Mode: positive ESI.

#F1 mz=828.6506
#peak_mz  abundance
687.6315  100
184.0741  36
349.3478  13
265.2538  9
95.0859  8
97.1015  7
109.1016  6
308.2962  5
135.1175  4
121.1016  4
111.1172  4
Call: Composition C47H91NO8P+; not identified further. Class: Glycerophospholipids. Observed at 24.5 min.
Peaks: 687.6315: C45H83O4+ | 349.3478: C24H45O+ | 308.2962: C20H38NO+ | 265.2538: C18H33O+ | 184.0741: C5H15NO4P+ | 135.1175: C10H15+ | 121.1016: C9H13+ | 111.1172: C8H15+ | 109.1016: C8H13+ | 97.1015: C7H13+ | 95.0859: C7H11+

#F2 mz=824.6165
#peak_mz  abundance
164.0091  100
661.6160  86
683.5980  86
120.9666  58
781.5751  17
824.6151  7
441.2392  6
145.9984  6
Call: C45H88NNaO8P+; most likely C45H88NO8P as [M+Na]+. No structure assigned. Observed at 24.5 min.
Peaks: 824.6151: precursor | 781.5751: C43H83NaO8P+ (C2H5N lost) | 683.5980: C43H80NaO4+ | 441.2392: C21H39NaO6P+ | 164.0091: C2H8NNaO4P+ | 145.9984: C2H6NNaO3P+

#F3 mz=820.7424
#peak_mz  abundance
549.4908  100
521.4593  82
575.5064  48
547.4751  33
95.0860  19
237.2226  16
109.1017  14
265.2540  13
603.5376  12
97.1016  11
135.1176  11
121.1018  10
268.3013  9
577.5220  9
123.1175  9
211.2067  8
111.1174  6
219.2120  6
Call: Lipid: TG 48:2 (C51H94O6, [M+NH4]+). Observed at 27.3 min.
Peaks: 603.5376: C39H71O4+ | 577.5220: C37H69O4+ | 575.5064: C37H67O4+ | 549.4908: C35H65O4+ | 547.4751: C35H63O4+ | 521.4593: C33H61O4+ | 268.3013: C18H38N+ | 265.2540: C18H33O+ | 237.2226: C16H29O+ | 219.2120: C16H27+ | 211.2067: C14H27O+ | 135.1176: C10H15+ | 123.1175: C9H15+ | 121.1018: C9H13+ | 111.1174: C8H15+ | 109.1017: C8H13+ | 97.1016: C7H13+ | 95.0860: C7H11+

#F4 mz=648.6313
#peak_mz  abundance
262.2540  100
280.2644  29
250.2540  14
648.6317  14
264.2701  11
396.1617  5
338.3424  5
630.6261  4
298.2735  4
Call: C42H82NO3+; most likely C42H81NO3 as [M+H]+. No structure assigned. Observed at 24.7 min.
Peaks: 648.6317: precursor | 338.3424: C22H44NO+ | 280.2644: C18H34NO+ | 264.2701: C18H34N+ | 262.2540: C18H32N+ | 250.2540: C17H32N+

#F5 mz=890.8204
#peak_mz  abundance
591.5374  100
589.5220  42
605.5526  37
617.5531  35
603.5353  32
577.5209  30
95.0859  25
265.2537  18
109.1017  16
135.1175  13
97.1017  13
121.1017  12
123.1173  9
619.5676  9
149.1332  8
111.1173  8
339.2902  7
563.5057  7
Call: [M+NH4]+ of TG 53:2, C56H104O6 (rule-based lipid annotation). Only the total of carbons and double bonds is known. Observed at 28.6 min.
Peaks: 619.5676: C40H75O4+ | 617.5531: C40H73O4+ | 605.5526: C39H73O4+ | 603.5353: C39H71O4+ | 591.5374: C38H71O4+ | 589.5220: C38H69O4+ | 577.5209: C37H69O4+ | 563.5057: C36H67O4+ | 339.2902: C21H39O3+ | 265.2537: C18H33O+ | 149.1332: C11H17+ | 135.1175: C10H15+ | 123.1173: C9H15+ | 121.1017: C9H13+ | 111.1173: C8H15+ | 109.1017: C8H13+ | 97.1017: C7H13+ | 95.0859: C7H11+

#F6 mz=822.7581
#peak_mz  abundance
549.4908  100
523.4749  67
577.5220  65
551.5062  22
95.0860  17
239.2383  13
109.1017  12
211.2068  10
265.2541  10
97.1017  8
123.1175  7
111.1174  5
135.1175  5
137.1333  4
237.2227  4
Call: Level 3: TG 48:1 | C51H96O6 | [M+NH4]+. Observed at 27.8 min.
Peaks: 577.5220: C37H69O4+ | 551.5062: C35H67O4+ | 549.4908: C35H65O4+ | 523.4749: C33H63O4+ | 265.2541: C18H33O+ | 239.2383: C16H31O+ | 237.2227: C16H29O+ | 211.2068: C14H27O+ | 137.1333: C10H17+ | 135.1175: C10H15+ | 123.1175: C9H15+ | 111.1174: C8H15+ | 109.1017: C8H13+ | 97.1017: C7H13+ | 95.0860: C7H11+

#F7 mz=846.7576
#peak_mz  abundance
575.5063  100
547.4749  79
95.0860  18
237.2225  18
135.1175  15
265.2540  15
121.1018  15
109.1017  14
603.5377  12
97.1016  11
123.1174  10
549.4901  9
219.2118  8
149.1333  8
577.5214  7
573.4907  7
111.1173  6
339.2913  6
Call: Level 3: TG 50:3 | C53H96O6 | [M+NH4]+. Observed at 27.3 min.
Peaks: 603.5377: C39H71O4+ | 577.5214: C37H69O4+ | 575.5063: C37H67O4+ | 573.4907: C37H65O4+ | 549.4901: C35H65O4+ | 547.4749: C35H63O4+ | 339.2913: C21H39O3+ | 265.2540: C18H33O+ | 237.2225: C16H29O+ | 219.2118: C16H27+ | 149.1333: C11H17+ | 135.1175: C10H15+ | 123.1174: C9H15+ | 121.1018: C9H13+ | 111.1173: C8H15+ | 109.1017: C8H13+ | 97.1016: C7H13+ | 95.0860: C7H11+

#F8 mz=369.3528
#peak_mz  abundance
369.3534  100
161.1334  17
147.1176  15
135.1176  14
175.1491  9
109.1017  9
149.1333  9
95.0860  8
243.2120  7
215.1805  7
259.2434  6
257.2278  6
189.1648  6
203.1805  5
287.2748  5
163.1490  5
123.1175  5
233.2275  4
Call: Composition C27H45+; not identified further. Class: Steroids and steroid derivatives. Observed at 28.6 min.
Peaks: 369.3534: precursor | 287.2748: C21H35+ (C6H10 lost) | 259.2434: C19H31+ | 257.2278: C19H29+ | 243.2120: C18H27+ | 233.2275: C17H29+ | 215.1805: C16H23+ | 203.1805: C15H23+ | 189.1648: C14H21+ | 175.1491: C13H19+ | 163.1490: C12H19+ | 161.1334: C12H17+ | 149.1333: C11H17+ | 147.1176: C11H15+ | 135.1176: C10H15+ | 123.1175: C9H15+ | 109.1017: C8H13+ | 95.0860: C7H11+

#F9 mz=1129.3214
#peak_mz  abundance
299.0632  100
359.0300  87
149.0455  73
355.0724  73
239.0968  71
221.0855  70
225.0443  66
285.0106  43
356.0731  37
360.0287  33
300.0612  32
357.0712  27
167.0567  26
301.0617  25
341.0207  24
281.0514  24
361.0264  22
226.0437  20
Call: No annotation. Observed at 25.6 min.

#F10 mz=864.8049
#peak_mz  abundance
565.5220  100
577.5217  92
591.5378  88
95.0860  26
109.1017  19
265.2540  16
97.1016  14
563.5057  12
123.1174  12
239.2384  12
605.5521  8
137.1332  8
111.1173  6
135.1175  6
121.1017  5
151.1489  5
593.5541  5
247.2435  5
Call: triacylglycerol; TG 51:1; C54H102O6; [M+NH4]+. Observed at 28.4 min.
Peaks: 605.5521: C39H73O4+ | 593.5541: C38H73O4+ | 591.5378: C38H71O4+ | 577.5217: C37H69O4+ | 565.5220: C36H69O4+ | 563.5057: C36H67O4+ | 265.2540: C18H33O+ | 247.2435: C18H31+ | 239.2384: C16H31O+ | 151.1489: C11H19+ | 137.1332: C10H17+ | 135.1175: C10H15+ | 123.1174: C9H15+ | 121.1017: C9H13+ | 111.1173: C8H15+ | 109.1017: C8H13+ | 97.1016: C7H13+ | 95.0860: C7H11+

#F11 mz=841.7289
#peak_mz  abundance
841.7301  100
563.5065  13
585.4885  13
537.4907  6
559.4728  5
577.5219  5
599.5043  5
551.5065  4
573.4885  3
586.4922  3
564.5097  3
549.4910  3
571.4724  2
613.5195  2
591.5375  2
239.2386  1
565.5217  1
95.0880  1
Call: C52H98NaO6+; most likely C52H98O6 as [M+Na]+. No structure assigned. Class: Glycerolipids. Observed at 28.0 min.
Peaks: 841.7301: precursor | 613.5195: C38H70NaO4+ | 599.5043: C37H68NaO4+ | 591.5375: C38H71O4+ | 585.4885: C36H66NaO4+ | 577.5219: C37H69O4+ | 571.4724: C35H64NaO4+ | 565.5217: C36H69O4+ | 563.5065: C36H67O4+ | 551.5065: C35H67O4+ | 549.4910: C35H65O4+ | 537.4907: C34H65O4+ | 239.2386: C16H31O+

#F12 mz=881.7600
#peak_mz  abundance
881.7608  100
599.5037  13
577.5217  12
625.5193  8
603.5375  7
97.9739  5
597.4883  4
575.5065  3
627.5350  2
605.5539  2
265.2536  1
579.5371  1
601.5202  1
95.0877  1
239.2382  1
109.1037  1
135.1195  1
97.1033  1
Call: C55H102NaO6+; most likely C55H102O6 as [M+Na]+. No structure assigned. Observed at 28.3 min.
Peaks: 881.7608: precursor | 625.5193: C39H70NaO4+ | 605.5539: C39H73O4+ | 603.5375: C39H71O4+ | 597.4883: C37H66NaO4+ | 577.5217: C37H69O4+ | 575.5065: C37H67O4+ | 265.2536: C18H33O+ | 239.2382: C16H31O+

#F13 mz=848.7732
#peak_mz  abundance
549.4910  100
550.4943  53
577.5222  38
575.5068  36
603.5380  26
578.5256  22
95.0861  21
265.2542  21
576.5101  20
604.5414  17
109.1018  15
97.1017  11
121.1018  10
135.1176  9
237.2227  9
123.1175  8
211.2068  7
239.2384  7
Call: [M+NH4]+ of TG 50:2, C53H98O6 (rule-based lipid annotation). Observed at 27.7 min.
Peaks: 603.5380: C39H71O4+ | 577.5222: C37H69O4+ | 575.5068: C37H67O4+ | 549.4910: C35H65O4+ | 265.2542: C18H33O+ | 239.2384: C16H31O+ | 237.2227: C16H29O+ | 211.2068: C14H27O+ | 135.1176: C10H15+ | 123.1175: C9H15+ | 121.1018: C9H13+ | 109.1018: C8H13+ | 97.1017: C7H13+ | 95.0861: C7H11+

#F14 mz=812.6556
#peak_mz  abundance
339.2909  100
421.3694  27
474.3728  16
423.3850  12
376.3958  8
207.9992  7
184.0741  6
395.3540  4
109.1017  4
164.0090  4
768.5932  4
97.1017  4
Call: C47H91NO7P+; most likely C47H90NO7P as [M+H]+. No structure assigned. Class: Glycerophospholipids. Observed at 25.0 min.
Peaks: 768.5932: C44H83NO7P+ (C3H8 lost) | 474.3728: C26H53NO4P+ | 423.3850: C27H51O3+ | 421.3694: C27H49O3+ | 395.3540: C25H47O3+ | 376.3958: C26H50N+ | 339.2909: C21H39O3+ | 184.0741: C5H15NO4P+ | 109.1017: C8H13+ | 97.1017: C7H13+

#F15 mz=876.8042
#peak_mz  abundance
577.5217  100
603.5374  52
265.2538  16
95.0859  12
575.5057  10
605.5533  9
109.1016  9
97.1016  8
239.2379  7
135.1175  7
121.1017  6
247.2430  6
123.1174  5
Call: Lipid: TG 52:2 (C55H102O6, [M+NH4]+). Observed at 28.3 min.
Peaks: 605.5533: C39H73O4+ | 603.5374: C39H71O4+ | 577.5217: C37H69O4+ | 575.5057: C37H67O4+ | 265.2538: C18H33O+ | 247.2430: C18H31+ | 239.2379: C16H31O+ | 135.1175: C10H15+ | 123.1174: C9H15+ | 121.1017: C9H13+ | 109.1016: C8H13+ | 97.1016: C7H13+ | 95.0859: C7H11+

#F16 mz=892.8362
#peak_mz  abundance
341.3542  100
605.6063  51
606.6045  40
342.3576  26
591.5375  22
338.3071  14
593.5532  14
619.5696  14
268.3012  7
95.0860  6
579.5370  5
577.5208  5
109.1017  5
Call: triacylglycerol; TG 53:1; C56H106O6; [M+NH4]+. Sum composition; the individual chains are not resolved. Observed at 29.0 min.
Peaks: 619.5696: C40H75O4+ | 593.5532: C38H73O4+ | 591.5375: C38H71O4+ | 579.5370: C37H71O4+ | 577.5208: C37H69O4+ | 338.3071: C21H40NO2+ | 268.3012: C18H38N+ | 109.1017: C8H13+ | 95.0860: C7H11+

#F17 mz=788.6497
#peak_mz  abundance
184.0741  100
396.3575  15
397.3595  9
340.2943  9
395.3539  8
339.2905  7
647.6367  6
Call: No annotation. Observed at 25.0 min.

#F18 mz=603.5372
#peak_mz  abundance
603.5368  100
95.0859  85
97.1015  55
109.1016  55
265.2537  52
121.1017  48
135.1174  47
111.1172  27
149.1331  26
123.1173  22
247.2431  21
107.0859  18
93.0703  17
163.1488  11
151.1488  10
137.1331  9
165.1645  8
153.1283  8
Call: C39H71O4+; most likely C39H72O5 as [M+H-H2O]+. No structure assigned. Observed at 25.6 min.
Peaks: 603.5368: precursor | 265.2537: C18H33O+ | 247.2431: C18H31+ | 165.1645: C12H21+ | 163.1488: C12H19+ | 153.1283: C10H17O+ | 151.1488: C11H19+ | 149.1331: C11H17+ | 137.1331: C10H17+ | 135.1174: C10H15+ | 123.1173: C9H15+ | 121.1017: C9H13+ | 111.1172: C8H15+ | 109.1016: C8H13+ | 107.0859: C8H11+ | 97.1015: C7H13+ | 95.0859: C7H11+ | 93.0703: C7H9+

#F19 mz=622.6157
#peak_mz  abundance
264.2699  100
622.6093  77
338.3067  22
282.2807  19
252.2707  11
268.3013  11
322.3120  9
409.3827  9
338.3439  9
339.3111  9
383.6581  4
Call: Cer 18:1;O2/22:0, C40H79NO3, [M+H]+; ceramide by its class-specific fragments. Observed at 24.6 min.
Peaks: 622.6093: precursor | 338.3439: C22H44NO+ | 338.3067: C21H40NO2+ | 322.3120: C21H40NO+ | 282.2807: C18H36NO+ | 268.3013: C18H38N+ | 264.2699: C18H34N+ | 252.2707: C17H34N+

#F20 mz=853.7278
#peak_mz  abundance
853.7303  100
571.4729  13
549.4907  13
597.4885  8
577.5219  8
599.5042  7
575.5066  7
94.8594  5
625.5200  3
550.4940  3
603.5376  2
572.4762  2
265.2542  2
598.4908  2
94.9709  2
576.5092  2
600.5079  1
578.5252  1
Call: Best ion formula, uncertain: C53H98NaO6+. Observed at 27.8 min.
Peaks: 853.7303: precursor | 625.5200: C39H70NaO4+ | 603.5376: C39H71O4+ | 597.4885: C37H66NaO4+ | 577.5219: C37H69O4+ | 575.5066: C37H67O4+ | 549.4907: C35H65O4+ | 265.2542: C18H33O+

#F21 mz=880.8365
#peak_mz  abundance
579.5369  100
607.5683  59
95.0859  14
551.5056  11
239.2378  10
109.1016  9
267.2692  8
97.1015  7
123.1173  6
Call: triacylglycerol; TG 52:0; C55H106O6; [M+NH4]+. Observed at 29.2 min.
Peaks: 607.5683: C39H75O4+ | 579.5369: C37H71O4+ | 551.5056: C35H67O4+ | 267.2692: C18H35O+ | 239.2378: C16H31O+ | 123.1173: C9H15+ | 109.1016: C8H13+ | 97.1015: C7H13+ | 95.0859: C7H11+

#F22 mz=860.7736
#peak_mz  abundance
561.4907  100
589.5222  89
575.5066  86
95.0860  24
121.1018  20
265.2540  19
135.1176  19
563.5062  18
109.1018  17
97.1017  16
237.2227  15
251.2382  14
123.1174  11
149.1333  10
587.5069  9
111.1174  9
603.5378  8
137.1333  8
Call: [M+NH4]+ of TG 51:3, C54H98O6 (rule-based lipid annotation). Observed at 27.6 min.
Peaks: 603.5378: C39H71O4+ | 589.5222: C38H69O4+ | 587.5069: C38H67O4+ | 575.5066: C37H67O4+ | 563.5062: C36H67O4+ | 561.4907: C36H65O4+ | 265.2540: C18H33O+ | 251.2382: C17H31O+ | 237.2227: C16H29O+ | 149.1333: C11H17+ | 137.1333: C10H17+ | 135.1176: C10H15+ | 123.1174: C9H15+ | 121.1018: C9H13+ | 111.1174: C8H15+ | 109.1018: C8H13+ | 97.1017: C7H13+ | 95.0860: C7H11+

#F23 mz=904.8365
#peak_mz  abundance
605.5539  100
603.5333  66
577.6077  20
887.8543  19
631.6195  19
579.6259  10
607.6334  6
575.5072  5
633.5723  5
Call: [M+NH4]+ of TG 54:2, C57H106O6 (rule-based lipid annotation). Observed at 28.8 min.
Peaks: 605.5539: C39H73O4+ | 575.5072: C37H67O4+

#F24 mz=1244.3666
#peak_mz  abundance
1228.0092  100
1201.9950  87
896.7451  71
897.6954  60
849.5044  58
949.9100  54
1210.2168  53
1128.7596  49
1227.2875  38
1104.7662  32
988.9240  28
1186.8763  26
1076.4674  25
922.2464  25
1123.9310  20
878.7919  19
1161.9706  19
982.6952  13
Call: Unassigned. Observed at 25.9 min.

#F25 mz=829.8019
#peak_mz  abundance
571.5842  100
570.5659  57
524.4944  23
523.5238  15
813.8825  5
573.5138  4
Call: No confident match or formula. Observed at 27.9 min.

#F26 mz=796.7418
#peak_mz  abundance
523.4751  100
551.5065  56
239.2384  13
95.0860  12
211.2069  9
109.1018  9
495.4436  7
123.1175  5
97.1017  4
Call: Lipid: TG 46:0 (C49H94O6, [M+NH4]+). Only the total of carbons and double bonds is known. Observed at 27.8 min.
Peaks: 551.5065: C35H67O4+ | 523.4751: C33H63O4+ | 495.4436: C31H59O4+ | 239.2384: C16H31O+ | 211.2069: C14H27O+ | 123.1175: C9H15+ | 109.1018: C8H13+ | 97.1017: C7H13+ | 95.0860: C7H11+

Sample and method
Organism: Homo sapiens
Instrument: LTQ Orbitrap Velos
Study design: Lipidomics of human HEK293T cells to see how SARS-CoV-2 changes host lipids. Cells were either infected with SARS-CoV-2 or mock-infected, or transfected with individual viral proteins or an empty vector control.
Treatment: viral protein orf7a plasmid
Time: 48 h
Material: cells
Strain: HEK293T
Data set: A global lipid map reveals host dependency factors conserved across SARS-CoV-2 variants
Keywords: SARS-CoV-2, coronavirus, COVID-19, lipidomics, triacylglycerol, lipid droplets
